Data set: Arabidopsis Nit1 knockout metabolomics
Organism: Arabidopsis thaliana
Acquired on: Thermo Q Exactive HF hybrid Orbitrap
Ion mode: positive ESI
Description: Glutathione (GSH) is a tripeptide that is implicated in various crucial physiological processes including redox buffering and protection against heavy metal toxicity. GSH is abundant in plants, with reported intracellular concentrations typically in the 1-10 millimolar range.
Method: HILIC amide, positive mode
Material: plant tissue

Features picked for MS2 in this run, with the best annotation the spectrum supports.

{"Id": 4329, "Energy": 30, "RtSeconds": 397, "SelectedIonMz": 235.1113, "Z": "1+", "productMz": [235.1113, 218.1198, 218.0847, 217.1018, 187.1080, 172.0792, 170.0813, 142.0864, 131.0526, 130.0685, 124.0758, 120.0656, 106.0500, 97.0647, 88.0393, 87.0263, 82.0653, 60.0447], "int": [999, 15, 163, 11, 18, 20, 311, 13, 70, 44, 59, 11, 267, 14, 37, 23, 40, 167], "ion": ["C9H19N2O3S+ (precursor)", "", "C9H16NO3S+ (loss of NH3)", "", "C8H15N2O3+ (loss of CH4S)", "C8H14NOS+ (loss of CH5NO2)", "C8H12NO3+ (loss of CH7NS)", "C7H12NO2+ (loss of C2H7NOS)", "C6H11OS+", "C6H12NS+", "C7H10NO+", "", "C3H8NO3+", "C6H9O+", "C3H6NO2+", "C4H7S+", "C5H8N+", "C2H6NO+"]}
C9H19N2O3S+; most likely C9H18N2O3S as [M+H]+. No structure assigned. Likely class: Carboxylic acids and derivatives. (p = 0.97)

{"Id": 4348, "Energy": 30, "RtSeconds": 399, "SelectedIonMz": 256.1393, "Z": "1+", "productMz": [213.9114, 185.0818, 163.0602, 145.0495, 129.0547, 127.0389, 109.0285, 97.0288, 93.0548, 85.0285, 84.0808, 77.0598, 75.0442, 73.0287, 69.0339, 59.0495, 57.0339], "int": [85, 26, 34, 191, 74, 109, 31, 34, 91, 344, 26, 999, 227, 24, 20, 341, 55], "ion": ["", "", "", "C6H9O4+", "C6H9O3+", "C6H7O3+", "", "", "C3H9O3+", "C4H5O2+", "", "C3H9O2+", "C3H7O2+", "", "", "C3H7O+", "C3H5O+"]}
Composition C9H22NO7+; not identified further. (p = 1.00)

{"Id": 4366, "Energy": 30, "RtSeconds": 401, "SelectedIonMz": 303.1454, "Z": "1+", "productMz": [303.1455, 286.1189, 273.1154, 251.0917, 241.0974, 237.0767, 213.1025, 175.0868, 174.1031, 158.0599, 157.0763, 147.0767, 141.0660, 130.0651, 130.0498, 101.0709, 84.0446, 83.0604], "int": [999, 335, 35, 50, 157, 46, 58, 301, 61, 26, 64, 47, 24, 338, 388, 68, 172, 23], "ion": ["C15H19N4O3+ (precursor)", "C15H16N3O3+ (loss of NH3)", "", "", "C14H13N2O2+ (loss of CH6N2O)", "C13H9N4O+ (loss of C2H10O2)", "C13H13N2O+ (loss of C2H6N2O2)", "C10H11N2O+", "C10H12N3+", "C10H8NO+", "C10H9N2+", "C5H11N2O3+", "C6H9N2O2+", "C9H8N+", "C5H8NO3+", "C4H9N2O+", "C4H6NO+", "C4H7N2+"]}
Composition C15H19N4O3+; not identified further. Likely class: Carboxylic acids and derivatives. (p = 0.95)
